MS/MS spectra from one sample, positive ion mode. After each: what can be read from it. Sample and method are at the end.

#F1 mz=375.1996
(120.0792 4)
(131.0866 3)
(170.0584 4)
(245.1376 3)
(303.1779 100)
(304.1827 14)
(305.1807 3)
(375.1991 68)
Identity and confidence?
Likely formula C16H32O8 ([M+Na]+, ion C16H32NaO8+). Class: Carboxylic acids and derivatives. RT = 3.7 min.
Possible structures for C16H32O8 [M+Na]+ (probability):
  0.09 CCCOCCOCCOCCOCCOCCOCCC(=O)O
  0.04 CC(C)OCCOCCOCCOCCOCCOCCC(=O)O
  0.87 none of these

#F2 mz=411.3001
(60.0180 2)
(81.0675 2)
(94.0619 2)
(104.9142 3)
(105.0670 3) "C3H9N2O2+"
(107.0837 2)
(121.1003 2)
(142.9578 3)
(153.0758 3)
(158.0845 5)
(159.0967 7)
(171.0905 18) "C11H11N2+"
(172.0927 3)
(175.1141 5)
(179.1419 4) "C12H19O+"
(185.1066 6) "C12H13N2+"
(197.1099 3)
(200.9324 3)
(281.2018 4) "C19H25N2+"
(283.1877 7)
(337.2062 3)
(365.2961 9) "C25H37N2+"
(373.1347 2)
(377.2742 3)
(393.2894 76) "C26H37N2O+"
(394.2947 18)
(395.2944 3)
(411.3000 100) "C26H39N2O2+ (precursor)"
What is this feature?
Likely formula C26H38N2O2 ([M+H]+, ion C26H39N2O2+). RT = 7.6 min

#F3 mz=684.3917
(86.0943 5)
(120.0786 4)
(133.0605 17) "C4H9N2O3+"
(185.1637 16)
(197.1289 6) "C10H17N2O2+"
(199.1084 34) "C9H15N2O3+"
(200.1113 6)
(200.1381 5)
(213.1602 10) "C11H21N2O2+"
(215.1397 6) "C10H19N2O3+"
(227.1034 69)
(228.1069 9)
(229.1187 8)
(243.1345 5)
(246.1455 29)
(312.1910 5)
(326.1667 7)
(340.1876 39)
(341.1902 5)
(375.1888 7)
(424.2512 4)
(454.2243 5) "C15H32N7O9+"
(455.2136 13) "C20H31N4O8+"
(472.2393 100)
(473.2443 25)
(474.2448 9)
(553.3004 4)
(684.3876 4) "C31H54N7O10+ (precursor)"
What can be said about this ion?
Likely formula C31H53N7O10 ([M+H]+, ion C31H54N7O10+). RT = 3.2 min

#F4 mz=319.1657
(106.0653 12) "C7H8N+"
(120.0813 5) "C8H10N+"
(124.0768 7) "C7H10NO+"
(132.0801 5) "C9H10N+"
(134.0600 27) "C8H8NO+"
(135.0673 11)
(136.0757 6) "C8H10NO+"
(148.0760 100) "C9H10NO+"
(149.0803 13)
(150.0877 5)
(166.0867 50) "C9H12NO2+"
(167.0905 7)
(176.0708 17) "C10H10NO2+"
(194.0816 56) "C10H12NO3+"
(195.0869 5)
(231.1502 4) "C14H19N2O+"
(259.1468 6)
(273.1578 5) "C16H21N2O2+"
What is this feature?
Likely formula C17H22N2O4 ([M+H]+, ion C17H23N2O4+). RT = 3.8 min

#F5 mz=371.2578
(105.0688 28) "C8H9+"
(107.0855 26) "C8H11+"
(119.0854 15) "C9H11+"
(121.1000 19) "C9H13+"
(131.0853 15) "C10H11+"
(133.1008 33) "C10H13+"
(135.1184 26)
(143.0856 20) "C11H11+"
(145.1020 33) "C11H13+"
(147.1162 38) "C11H15+"
(157.1014 28) "C12H13+"
(159.1178 44) "C12H15+"
(161.1330 17) "C12H17+"
(171.1167 23) "C13H15+"
(173.1323 19) "C13H17+"
(185.1328 22) "C14H17+"
(187.1486 21) "C14H19+"
(199.1476 21) "C15H19+"
(201.1621 14)
(213.1622 38) "C16H21+"
(215.1785 30) "C16H23+"
(227.1782 32) "C17H23+"
(241.1980 16)
(261.1860 36) "C17H25O2+"
(285.2183 20)
(337.2529 45)
(355.2635 100)
(356.2623 35)
What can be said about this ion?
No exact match. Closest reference: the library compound, CC(C=CC(=O)O)C1CCC2C3C(O)CC4CC(O)CCC4(C)C3CCC12C ([M+H-H2O]+ 373.2737), shifted by -2.0157 (-H2). That gives C24H35O3+. The link is tentative. RT = 5.8 min

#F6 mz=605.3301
(86.0972 9) "C5H12N+"
(116.0691 6)
(120.0800 16) "C8H10N+"
(130.0487 6)
(132.1055 6)
(136.0748 6) "C8H10NO+"
(147.0764 27) "C5H11N2O3+"
(159.0873 7) "C5H11N4O2+"
(185.1625 8)
(187.1440 43) "C9H19N2O2+"
(188.1439 6) "C13H18N+"
(200.1381 6)
(215.1399 31) "C10H19N2O3+"
(217.0820 7)
(227.1017 11) "C10H15N2O4+"
(229.1165 8)
(230.1552 6) "C15H20NO+"
(233.1561 6)
(236.1150 26) "C10H14N5O2+"
(244.1289 100) "C10H18N3O4+"
(245.1329 18)
(293.1100 6) "C9H17N4O7+"
(313.1705 7)
(349.1971 21)
(350.1978 6)
(377.1894 11) "C16H29N2O8+"
(391.1957 12)
(490.2701 6)
What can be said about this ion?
Likely formula C29H44N6O8 ([M+H]+, ion C29H45N6O8+). Class: Polypeptides. RT = 3.2 min.
Possible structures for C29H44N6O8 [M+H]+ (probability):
  0.11 CCC(C)C(NC(=O)C(N)C(C)O)C(=O)NC(Cc1ccccc1)C(=O)N1CCCC1C(=O)NC(CCC(N)=O)C(=O)O (in silico)
  0.89 none of these

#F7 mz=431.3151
(95.0853 15) "C7H11+"
(105.0703 20) "C8H9+"
(107.0845 15) "C8H11+"
(119.0848 19) "C9H11+"
(121.1017 15) "C9H13+"
(133.1015 20) "C10H13+"
(135.1169 18) "C10H15+"
(143.0681 14)
(145.1012 21) "C11H13+"
(147.1180 44) "C11H15+"
(157.1012 14) "C12H13+"
(159.1156 41) "C12H15+"
(171.1172 15) "C13H15+"
(185.1326 18) "C14H17+"
(187.1487 14) "C14H19+"
(199.1493 28) "C15H19+"
(201.1640 15) "C15H21+"
(213.1627 25) "C16H21+"
(227.1781 33) "C17H23+"
(241.1933 21) "C18H25+"
(254.2030 15)
(255.2078 15)
(271.2034 21) "C19H27O+"
(337.2513 18) "C24H33O+"
(355.2622 24) "C24H35O2+"
(413.3035 100) "C27H41O3+"
(414.3066 44)
(429.2803 38)
Best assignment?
The ion is C27H43O4+. RT = 4.8 min.
Possible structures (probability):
  0.12 CC(CCCC(C)(O)C(=O)O)C1CCC2C3C(O)CC4CC(O)CCC4(C)C3CC(O)C12C as [M+H-2H2O]+
  0.04 CC(=CCCC(C)C1CCC2C3C(O)CC4CC(O)CCC4(C)C3CC(O)C12C)C(=O)O as [M+H-H2O]+
  0.03 CC(CCC(O)C(C)C(=O)O)C1CCC2C3C(O)CC4CC(O)CCC4(C)C3CC(O)C12C as [M+H-2H2O]+
  0.81 none of these

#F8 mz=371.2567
(93.0698 21) "C7H9+"
(105.0693 29) "C8H9+"
(119.0840 24)
(131.0846 18) "C10H11+"
(133.1006 19) "C10H13+"
(144.0892 10)
(145.1005 22) "C11H13+"
(147.1175 14) "C11H15+"
(157.1003 25) "C12H13+"
(159.1169 13) "C12H15+"
(161.1307 13)
(169.1028 17)
(171.1160 21) "C13H15+"
(173.1315 16) "C13H17+"
(183.1161 16) "C14H15+"
(187.1484 18) "C14H19+"
(199.1475 32) "C15H19+"
(213.1649 40) "C16H21+"
(227.1775 19)
(241.1930 11)
(245.1511 18)
(254.2006 14)
(259.1697 12) "C17H23O2+"
(313.2162 11) "C21H29O2+"
(353.2455 13) "C24H33O2+"
(355.2616 100)
(356.2658 21)
(371.2513 11)
Identity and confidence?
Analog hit: Cygnocholic acid | CC(CCC(=O)O)C1CC(O)C2C3C(O)CC4CC(O)CCC4(C)C3CCC12C | [M+H-2H2O]+ | delta -2.0157 | -H2. Ion formula C24H35O3+. Treat the relationship as a lead only. RT = 4.6 min

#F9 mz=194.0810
(91.0536 100) "C7H7+"
(92.0559 14)
(94.0272 8)
(103.0552 6) "C8H7+"
(108.0424 9)
(110.0686 7)
(113.9864 6)
(116.9306 6)
(124.0317 6)
(128.9865 6)
(134.0590 7) "C8H8NO+"
(134.9420 13)
(135.0898 7)
(136.9772 6)
(137.0237 7) "C7H5O3+"
(143.9984 11)
(148.0388 7) "C8H6NO2+"
(151.0435 5)
(153.0142 6)
(156.9681 9)
(168.9216 7)
(169.0511 5)
(170.9276 7)
(174.9729 8)
(176.0705 21) "C10H10NO2+"
(176.8889 6)
(181.9942 6)
(185.0693 6)
What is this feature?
Likely formula C10H11NO3 ([M+H]+, ion C10H12NO3+). RT = 2.1 min.
Possible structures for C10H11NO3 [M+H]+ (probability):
  0.07 Phenylacetylglycine, O=C(O)CNC(=O)Cc1ccccc1
  0.03 3-(benzylamino)-3-oxopropanoic acid, O=C(O)CC(=O)NCc1ccccc1
  0.90 none of these

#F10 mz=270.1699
(79.0548 29) "C6H7+"
(83.0484 17) "C5H7O+"
(91.0555 45) "C7H7+"
(93.0703 100) "C7H9+"
(95.0888 16)
(97.0642 22) "C6H9O+"
(105.0694 63) "C8H9+"
(107.0453 21)
(107.0841 98)
(109.0643 19) "C7H9O+"
(109.0987 21)
(117.0694 14) "C9H9+"
(119.0847 23) "C9H11+"
(121.0652 28) "C8H9O+"
(121.1025 37) "C9H13+"
(123.0794 14) "C8H11O+"
(131.0830 14)
(133.1015 99) "C10H13+"
(135.1158 49) "C10H15+"
(149.1345 28)
(150.1350 15)
(151.1129 50) "C10H15O+"
(153.1262 43) "C10H17O+"
(159.1169 26) "C12H15+"
(177.1313 13)
(191.0310 16)
(195.1358 15)
(237.0463 15)
What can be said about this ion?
The ion is C14H24NO4+. RT = 3.6 min

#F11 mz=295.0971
(107.0488 19) "C7H7O+"
(110.0707 9)
(142.0682 11)
(145.0644 15) "C10H9O+"
(173.0622 22)
(174.0624 10)
(176.0967 11)
(178.0786 14)
(178.1206 11)
(179.0847 14) "C14H11+"
(182.0720 15)
(193.1032 11)
(196.0860 12)
(197.0980 23)
(207.0818 24) "C15H11O+"
(210.0676 24)
(212.0784 11)
(221.0960 29) "C16H13O+"
(225.0909 45) "C15H13O2+"
(226.0948 20)
(239.1066 14) "C16H15O2+"
(249.0923 49) "C17H13O2+"
(253.0879 13) "C16H13O3+"
(267.1026 100) "C17H15O3+"
(268.1060 18)
(277.0855 17) "C18H13O3+"
(278.0885 22)
(295.0966 30) "C18H15O4+ (precursor)"
What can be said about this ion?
The ion is C18H15O4+. RT = 3.7 min

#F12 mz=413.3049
(91.0547 18) "C7H7+"
(95.0850 28) "C7H11+"
(105.0680 18)
(107.0849 17) "C8H11+"
(119.0853 16) "C9H11+"
(123.0832 17)
(143.0847 22) "C11H11+"
(145.1002 20) "C11H13+"
(147.1161 17) "C11H15+"
(157.1015 25) "C12H13+"
(159.1164 31) "C12H15+"
(160.1195 32)
(170.1026 19)
(171.1175 22) "C13H15+"
(173.1349 30)
(175.1474 29) "C13H19+"
(213.1658 18)
(221.1639 20)
(225.1610 18)
(239.1772 19)
(253.1939 50) "C19H25+"
(255.1745 16) "C18H23O+"
(355.2683 18)
(377.2821 16) "C27H37O+"
(395.2962 51) "C27H39O2+"
(396.2976 33)
(411.3081 18)
(413.3063 100) "C27H41O3+ (precursor)"
Annotation?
The ion is C27H41O3+. Class: Steroids and steroid derivatives. RT = 5.3 min.
Possible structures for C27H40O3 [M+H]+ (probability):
  0.12 Calcipotriol, C=C1C(=CC=C2CCCC3(C)C2CCC3C(C)C=CC(O)C2CC2)CC(O)CC1O
  0.88 none of these

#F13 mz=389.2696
(95.0850 19) "C7H11+"
(107.0847 22) "C8H11+"
(119.0857 16) "C9H11+"
(121.1004 23) "C9H13+"
(131.0856 17) "C10H11+"
(133.1014 39) "C10H13+"
(135.1161 27) "C10H15+"
(145.1012 19) "C11H13+"
(147.1176 28) "C11H15+"
(149.1333 14) "C11H17+"
(157.1019 35) "C12H13+"
(159.1176 42) "C12H15+"
(163.1134 23)
(173.1325 23) "C13H17+"
(175.1116 22) "C12H15O+"
(177.1272 22) "C12H17O+"
(185.1329 16) "C14H17+"
(189.1296 16)
(195.1380 15) "C12H19O2+"
(199.1499 18)
(211.1490 16) "C16H19+"
(229.1616 14)
(335.2376 20) "C24H31O+"
(353.2477 42) "C24H33O2+"
(354.2503 20)
(355.2643 15)
(371.2581 39) "C24H35O3+"
(389.2697 100) "C24H37O4+ (precursor)"
Identity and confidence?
[M+H]+ of C24H36O4; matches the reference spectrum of OC(=O)CCC(C)C1CCC2C3CC(=O)C4CC(=O)CCC4(C)C3CCC12C. RT = 5.2 min

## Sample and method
Sample origin: Mus musculus
Instrument: maXis
Study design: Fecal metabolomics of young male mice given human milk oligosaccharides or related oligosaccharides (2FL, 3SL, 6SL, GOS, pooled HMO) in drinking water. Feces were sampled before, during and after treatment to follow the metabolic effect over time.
Material: feces
Treatment stage: Treatment
Method: C18 reverse phase, positive ESI LC-MS/MS
Treatment: pHMO in drinking water
Time: day of treatment: d1
MassIVE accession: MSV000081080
